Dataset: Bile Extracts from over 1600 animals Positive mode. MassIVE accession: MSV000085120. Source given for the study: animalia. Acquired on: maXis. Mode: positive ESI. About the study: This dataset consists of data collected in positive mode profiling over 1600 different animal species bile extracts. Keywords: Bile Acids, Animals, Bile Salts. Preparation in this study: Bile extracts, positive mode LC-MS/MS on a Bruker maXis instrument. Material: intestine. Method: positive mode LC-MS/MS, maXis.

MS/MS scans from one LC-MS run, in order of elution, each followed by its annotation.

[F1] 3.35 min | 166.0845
103.0524=11 [C8H7+] 105.0681=5 [C8H9+] 110.0849=6 119.9214=5 120.0434=7 [C7H6NO+] 121.0287=30 [C7H5O2+] 138.0289=6 138.0536=100 [C7H8NO2+] 139.0586=13 141.0197=6 156.0637=6 166.0808=10
What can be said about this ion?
Ion C9H12NO2+, likely [M+H]+ of C9H11NO2; structure open. Estimated probability 0.98.
Ranked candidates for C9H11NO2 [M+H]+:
  benzocaine, CCOC(=O)c1ccc(N)cc1 0.30
  Ethyl 3-aminobenzoate, CCOC(=O)c1cccc(N)c1 0.15
  not listed 0.55

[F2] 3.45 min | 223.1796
122.0583=100 [C7H8NO+] 123.0607=6 123.0879=8 136.1100=5 [C9H14N+] 148.1085=8 152.1084=9 153.1127=5 164.1054=77 [C10H14NO+] 165.1019=6 [C9H13N2O+] 177.1362=5 [C11H17N2+] 178.1490=7 206.1209=5 206.1531=51 [C13H20NO+] 207.1562=9
Best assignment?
Ion C13H23N2O+, likely [M+H]+ of C13H22N2O; structure open. Estimated probability 0.88.

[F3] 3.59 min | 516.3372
120.0802=9 [C8H10N+] 143.1178=100 [C7H15N2O+] 152.1042=9 169.1355=10 171.1134=49 187.1434=51 [C9H19N2O2+] 197.1260=24 [C10H17N2O2+] 215.1350=44 233.1480=73 [C10H21N2O4+] 239.1764=10 [C18H23+] 243.1401=10 284.1966=16 328.2186=10 385.2498=10
What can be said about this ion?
Ion C24H46N5O7+, likely [M+H]+ of C24H45N5O7; structure open. Class: Carboxylic acids and derivatives. Estimated probability 0.93.

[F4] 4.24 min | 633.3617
120.0786=81 [C8H10N+] 121.0827=8 143.1123=9 171.1084=5 191.1167=7 [C11H15N2O+] 219.1121=19 [C12H15N2O2+] 242.1484=6 [C11H20N3O3+] 261.1217=100 [C14H17N2O3+] 262.1232=16 276.1339=24 332.1583=69 [C17H22N3O4+] 333.1658=17 389.1772=38 390.1825=11
What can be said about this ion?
Ion C31H49N6O8+, likely [M+H]+ of C31H48N6O8; structure open. Class: Polypeptides. Estimated probability 0.98.

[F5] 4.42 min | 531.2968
135.1167=9 [C10H15+] 159.1095=15 201.1640=9 213.1599=18 227.1807=9 [C14H27S+] 253.1940=55 [C19H25+] 281.2271=22 [C18H33S+] 361.2829=9 379.2949=12 397.3093=49 [C24H45O2S+] 398.3070=11 415.3181=100 [C24H47O3S+] 416.3196=18 433.3341=11
Identity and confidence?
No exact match. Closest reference: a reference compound, CC(CCCC(C)(O)COS(=O)(=O)O)C1CCC2C3C(O)CC4CC(O)CCC4(C)C3CC(O)C12C ([M+H-H2O]+ 515.3037), shifted by +15.9949 (+O). Ion formula C27H47O8S+. The link is tentative.

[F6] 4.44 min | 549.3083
213.1636=9 [C16H21+] 215.1780=7 [C16H23+] 227.1775=7 [C17H23+] 253.1938=35 [C19H25+] 254.1979=7 255.2088=7 [C19H27+] 281.2246=14 [C21H29+] 379.2983=11 [C24H43OS+] 397.3076=44 [C24H45O2S+] 398.3115=14 415.3182=100 [C24H47O3S+] 416.3219=32 433.3293=25 [C24H49O4S+] 434.3307=7
What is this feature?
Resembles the [M+H]+ spectrum of a known compound (CC(CCC(CCO)OS(=O)(=O)O)C1CCC2C3C(O)CC4CC(O)CCC4(C)C3CC(O)C12C, m/z 519.2986); the precursor differs by +CH2O. Ion C27H49O9S+, neutral C27H48O9S. The scaffold is a hypothesis.

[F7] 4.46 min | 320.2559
120.0800=3 [C8H10N+] 163.1364=2 176.1443=2 274.2518=5 [C19H32N+] 290.2115=10 [C18H28NO2+] 302.2460=41 [C20H32NO+] 303.2493=8 304.2224=4 [C19H30NO2+] 318.2455=3 320.2567=100 [precursor]
Best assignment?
Ion formula C20H34NO2+; adduct and structure open. Estimated probability 0.97.

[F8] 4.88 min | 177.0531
121.0281=49 [C7H5O2+] 149.0227=100 [C8H5O3+] 150.0225=10
Identity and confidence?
Ion formula C10H9O3+; adduct and structure open. Class: Benzene and substituted derivatives. Estimated probability 0.99.

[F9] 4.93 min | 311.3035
95.0833=5 107.0818=5 109.1015=9 [C8H13+] 121.1023=13 135.1139=15 149.1324=5 [C11H17+] 182.1523=6 [C11H20NO+] 191.1731=22 192.1792=5 209.1825=7 238.2152=12 [C15H28NO+] 294.2784=79 [C19H36NO+] 295.2805=27 311.3017=100 [precursor]
Best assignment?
Ion C19H39N2O+, likely [M+H]+ of C19H38N2O; structure open. Class: Fatty Acyls. Estimated probability 0.98.

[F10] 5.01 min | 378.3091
95.0563=5 305.2929=100 [C20H37N2+] 306.2937=26 332.3049=50 [C21H38N3+] 333.3074=10 334.3187=24 [C21H40N3+] 335.3269=6 378.3087=62 [precursor]
Identity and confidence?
Ion C22H40N3O2+, likely [M+H]+ of C22H39N3O2; structure open. Class: Carboxylic acids and derivatives. Estimated probability 0.96.
Ranked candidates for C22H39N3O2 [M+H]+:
  CCCCCCCCCCCCCCCC1NC(C(=O)O)Cc2[nH]cnc21 (in silico) 0.19
  not listed 0.81

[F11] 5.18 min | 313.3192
103.1212=10 [C5H15N2+] 109.1020=7 147.1133=6 211.1990=18 228.2281=22 229.2373=6 256.2614=11 [C16H34NO+] 294.2745=18 295.2805=7 296.1515=6 296.2931=100 [C19H38NO+] 297.2940=16 311.2993=6 313.3194=80 [precursor]
Which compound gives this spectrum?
Ion C19H41N2O+, likely [M+H]+ of C19H40N2O; structure open. Class: Fatty Acyls. Estimated probability 0.98.
Ranked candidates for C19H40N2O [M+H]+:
  N-(3-aminopropyl)hexadecanamide, CCCCCCCCCCCCCCCC(=O)NCCCN 0.10
  not listed 0.90

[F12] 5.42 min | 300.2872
107.0832=13 157.1022=8 184.2043=18 [C12H26N+] 187.1441=8 252.2664=66 [C17H34N+] 253.2662=13 264.2640=43 265.2701=13 266.2598=9 274.1393=14 282.1973=9 282.2772=100 [C18H36NO+] 283.2816=17 284.2922=34
Which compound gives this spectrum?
Ion formula C18H38NO2+; adduct and structure open. Estimated probability 1.00.

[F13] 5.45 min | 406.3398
95.0585=10 [C5H7N2+] 110.0662=4 333.3235=100 [C22H41N2+] 334.3287=27 345.3253=7 [C23H41N2+] 360.3355=64 [C23H42N3+] 361.3395=12 362.3505=25 [C23H44N3+] 363.3606=7 406.3411=74 [precursor]
Best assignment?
Ion C24H44N3O2+, likely [M+H]+ of C24H43N3O2; structure open. Class: Carboxylic acids and derivatives. Estimated probability 0.98.

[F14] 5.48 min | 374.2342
102.0504=7 107.0847=4 [C8H11+] 109.0984=6 121.1001=6 [C9H13+] 133.1005=5 [C10H13+] 149.0257=23 [C5H9O3S+] 166.0520=35 [C5H12NO3S+] 264.2299=14 [C17H30NO+] 265.2340=4 310.2360=100 [C18H32NO3+] 311.2397=16 358.3072=31 359.3105=8
What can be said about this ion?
Ion C19H36NO4S+, likely [M+H]+ of C19H35NO4S; structure open. Class: Carboxylic acids and derivatives. Estimated probability 0.95.

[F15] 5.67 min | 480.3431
104.1056=66 [C5H14NO+] 124.9988=20 [C2H6O4P+] 184.0719=100 [C5H15NO4P+] 480.3422=22 [precursor]
Best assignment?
Ion C24H51NO6P+, likely [M+H]+ of C24H50NO6P; structure open. Class: Glycerophospholipids. Estimated probability 0.99.

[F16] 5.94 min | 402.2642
102.0528=8 149.0258=26 [C5H9O3S+] 166.0528=29 [C5H12NO3S+] 262.2475=4 264.2336=4 292.2619=19 [C19H34NO+] 293.2647=5 338.2660=100 [C20H36NO3+] 339.2738=22 400.3165=6
What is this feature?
Ion C21H40NO4S+, likely [M+H]+ of C21H39NO4S; structure open. Class: Carboxylic acids and derivatives. Estimated probability 0.99.

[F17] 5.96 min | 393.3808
95.0849=7 [C7H11+] 103.1223=7 [C5H15N2+] 109.0997=6 [C8H13+] 121.0999=3 [C9H13+] 123.1130=3 136.0747=3 [C8H10NO+] 166.0549=3 291.2697=4 327.2652=3 376.3535=36 [C25H46NO+] 377.3547=8 391.2432=10 391.3259=3 393.3807=100 [precursor]
What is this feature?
Ion C25H49N2O+, likely [M+H]+ of C25H48N2O; structure open. Class: Fatty Acyls. Estimated probability 0.94.

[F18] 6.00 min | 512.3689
104.1055=99 [C5H14NO+] 105.1104=5 124.9996=31 [C2H6O4P+] 181.0238=17 [C5H10O5P+] 184.0717=100 [C5H15NO4P+] 185.0699=5 240.0965=17 [C8H19NO5P+] 258.1086=77 259.1154=8 480.3432=33 [C24H51NO6P+] 481.3321=8 510.3551=5
Identity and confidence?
Ion C25H55NO7P+, likely [M+H]+ of C25H54NO7P; structure open. Class: Glycerophospholipids. Estimated probability 0.95.
Ranked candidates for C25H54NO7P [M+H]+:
  1-O-(2-methoxyhexadecyl)-glycerol-3-phosphocholine, CCCCCCCCCCCCCCC(COCC(O)COP(=O)([O-])OCC[N+](C)(C)C)OC 0.23
  CCCCCCCCCCCCCCCC(OC)OCC(O)COP(=O)([O-])OCC[N+](C)(C)C (in silico) 0.13
  not listed 0.64

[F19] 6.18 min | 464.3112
98.9816=8 155.0083=8 [C3H8O5P+] 292.2978=100 [C20H38N+] 293.3015=23 310.3087=27 [C20H40NO+] 311.3110=7 390.2724=6 [C20H41NO4P+] 464.3102=6 [precursor]
Identity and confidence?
Ion C23H47NO6P+, likely [M+H]+ of C23H46NO6P; structure open. Class: Glycerophospholipids. Estimated probability 0.99.
Ranked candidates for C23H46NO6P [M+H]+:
  CCCCCC=CCC=CCCCCCCCCNCCOP(=O)(O)OCC(O)CO (in silico) 0.14
  not listed 0.86

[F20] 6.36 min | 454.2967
102.0530=5 [C4H8NO2+] 149.0240=34 156.0671=5 166.0529=66 [C5H12NO3S+] 167.0522=7 [C9H11OS+] 280.2772=6 280.3019=6 344.2934=16 345.2910=5 390.2974=100 [C24H40NO3+] 391.3022=34
Annotation?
Ion C25H44NO4S+, likely [M+H]+ of C25H43NO4S; structure open. Class: Carboxylic acids and derivatives. Estimated probability 0.96.

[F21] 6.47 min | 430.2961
102.0537=7 [C4H8NO2+] 149.0255=22 [C5H9O3S+] 166.0518=36 [C5H12NO3S+] 320.2932=20 [C21H38NO+] 321.2954=5 366.2982=100 [C22H40NO3+] 367.3002=22
What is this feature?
Ion C23H44NO4S+, likely [M+H]+ of C23H43NO4S; structure open. Class: Carboxylic acids and derivatives. Estimated probability 0.98.

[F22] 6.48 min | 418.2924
119.0476=11 [C8H7O+] 123.0434=19 [C7H7O2+] 136.0736=100 [C8H10NO+] 137.0788=12 147.0431=9 [C9H7O2+] 165.0535=73 [C9H9O3+] 166.0549=7 182.0801=40 [C9H12NO3+] 354.3020=7 416.3493=5
Identity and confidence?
Ion C25H40NO4+, likely [M+H]+ of C25H39NO4; structure open. Class: Carboxylic acids and derivatives. Estimated probability 0.94.

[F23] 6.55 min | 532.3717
104.1052=19 [C5H14NO+] 146.9804=8 [C2H5NaO4P+] 473.2978=100 [C23H47NaO6P+] 474.3018=27 532.3708=10 [precursor]
Identity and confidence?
LPC O-18:0, C26H56NO6P, [M+Na]+ (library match). (ether lysophosphatidylcholine)

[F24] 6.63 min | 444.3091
119.0475=10 [C8H7O+] 123.0432=15 [C7H7O2+] 136.0745=100 [C8H10NO+] 137.0795=7 147.0431=10 [C9H7O2+] 165.0535=68 [C9H9O3+] 166.0562=8 182.0789=35 [C9H12NO3+]
Annotation?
C27H41NO4, seen as [M+H]+: FA 18:2 amide of tyrosine. Class: N-acyl amide.

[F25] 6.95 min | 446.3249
119.0477=13 [C8H7O+] 123.0410=16 136.0741=100 [C8H10NO+] 137.0773=10 147.0432=12 [C9H7O2+] 165.0537=70 [C9H9O3+] 166.0575=6 182.0795=45 [C9H12NO3+] 183.0819=5
Identity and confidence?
Ion formula C27H44NO4+; adduct and structure open. Class: Carboxylic acids and derivatives. Estimated probability 1.00.

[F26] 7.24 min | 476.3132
117.0669=8 120.0792=100 [C8H10N+] 121.0820=9 131.0825=10 133.0993=9 [C10H13+] 145.0969=11 157.1009=9 [C12H13+] 166.0838=27 [C9H12NO2+] 167.0892=7 171.1134=7 185.1312=7 [C14H17+] 188.0684=6 199.1442=6 474.2941=19
What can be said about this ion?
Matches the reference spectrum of FA 22:6 amide of phenylalanine: C31H41NO3, ion [M+H]+. (N-acyl amide)

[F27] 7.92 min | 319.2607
105.0680=76 [C8H9+] 107.0844=46 [C8H11+] 119.0825=65 121.0990=100 [C9H13+] 131.0833=61 [C10H11+] 133.0990=60 [C10H13+] 135.1151=54 [C10H15+] 147.1161=83 [C11H15+] 161.1301=51 [C12H17+] 171.1142=45 [C13H15+] 175.1468=46 [C13H19+] 185.1311=51 245.2228=52 [C18H29+] 269.2227=49 [C20H29+]
Identity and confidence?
C21H34O2, [M+H]+: FA 20:4 methyl ester or an isomer (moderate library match). Belongs to fatty acid ester.

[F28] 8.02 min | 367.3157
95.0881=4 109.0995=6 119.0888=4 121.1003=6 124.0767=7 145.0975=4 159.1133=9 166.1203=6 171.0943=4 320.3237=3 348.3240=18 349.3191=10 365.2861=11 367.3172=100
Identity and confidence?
Not annotated.

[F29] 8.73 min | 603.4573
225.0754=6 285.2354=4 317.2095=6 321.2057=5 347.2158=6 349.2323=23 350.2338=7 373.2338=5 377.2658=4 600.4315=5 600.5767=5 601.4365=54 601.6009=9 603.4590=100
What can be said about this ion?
No annotation.

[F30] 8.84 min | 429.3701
137.0932=12 149.0905=17 163.1098=30 [C11H15O+] 165.0905=100 [C10H13O2+] 166.0915=12 175.1131=12 177.0916=20 179.1033=14 191.1030=30 205.1199=31 [C13H17O2+] 215.1463=11 219.1343=20 233.1534=12 [C15H21O2+] 429.3666=14 [precursor]
Best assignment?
Ion formula C29H49O2+; adduct and structure open. Estimated probability 0.97.

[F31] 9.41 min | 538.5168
208.2081=5 224.2328=8 236.2347=74 [C16H30N+] 237.2406=11 252.2688=15 [C17H34N+] 254.2461=10 [C16H32NO+] 264.2654=100 [C18H34N+] 265.2710=20 282.2781=18 [C18H36NO+]
What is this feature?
Fragments are those of a ceramide. Mass fits Cer 34:1;O2, C34H67NO3, as [M+H]+.

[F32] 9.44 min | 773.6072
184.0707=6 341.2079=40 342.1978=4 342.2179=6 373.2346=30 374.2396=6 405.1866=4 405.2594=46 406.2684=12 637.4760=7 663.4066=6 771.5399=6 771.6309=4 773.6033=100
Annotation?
Not annotated.

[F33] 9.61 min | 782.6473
184.0704=5 252.2680=7 [C17H34N+] 264.2660=100 [C18H34N+] 265.2691=19 282.2766=14 [C18H36NO+] 584.5765=5 [C40H74NO+] 602.5795=8 [C40H76NO2+]
Identity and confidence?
Fragments are those of a hexosylceramide. Mass fits HexCer 18:1;O2/22:1, C46H87NO8, as [M+H]+.
